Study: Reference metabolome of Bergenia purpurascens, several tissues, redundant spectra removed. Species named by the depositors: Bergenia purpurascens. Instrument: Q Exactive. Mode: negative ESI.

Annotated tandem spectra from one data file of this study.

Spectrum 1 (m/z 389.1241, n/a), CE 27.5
strong (>30%): 227.071 [C14H11O3-]
medium (5-30%): 104.051 143.050 [C10H7O-] 148.040 185.061 [C12H9O2-] 228.075 357.109
weak (<5%): 152.072
What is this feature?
Level 2: Piceid | C20H22O8 | [M-H]- | OCC1OC(Oc2cc(O)cc(C=Cc3ccc(O)cc3)c2)C(O)C(O)C1O Stereochemistry is not determined.

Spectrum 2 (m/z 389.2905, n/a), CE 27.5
strong (>30%): 59.014 [C2H3O2-]
Annotation?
The ion is C21H41O6-. Estimated probability 0.98.

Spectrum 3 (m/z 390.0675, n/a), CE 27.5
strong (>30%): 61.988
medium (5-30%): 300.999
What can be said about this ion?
Formula only (level 4): ion C14H16NO12-; adduct uncertain.

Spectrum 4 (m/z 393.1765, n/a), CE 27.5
strong (>30%): 59.014 [C2H3O2-] 71.014 [C3H3O2-] 89.024 [C3H5O3-] 101.024 [C4H5O3-] 163.061 [C6H11O5-]
medium (5-30%): 73.029 [C3H5O2-] 85.029 [C4H5O2-] 103.040 [C4H7O3-] 113.025 [C5H5O3-] 115.040 [C5H7O3-] 119.035 [C4H7O4-] 131.035 [C5H7O4-] 143.035 [C6H7O4-] 205.072 [C8H13O6-]
Which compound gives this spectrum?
The ion is C17H29O10-. Estimated probability 1.00.

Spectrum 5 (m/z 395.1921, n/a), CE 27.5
strong (>30%): 59.014 [C2H3O2-] 71.014 [C3H3O2-] 101.024 [C4H5O3-] 249.134 [C11H21O6-] 395.192 [C17H31O10- (precursor)]
medium (5-30%): 73.029 [C3H5O2-] 83.014 [C4H3O2-] 85.030 [C4H5O2-] 99.009 [C4H3O3-] 113.024 [C5H5O3-] 161.046 [C6H9O5-] 250.138
weak (<5%): 55.019 [C3H3O-] 89.024 [C3H5O3-]
Annotation?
The ion is C17H31O10-. Estimated probability 1.00.
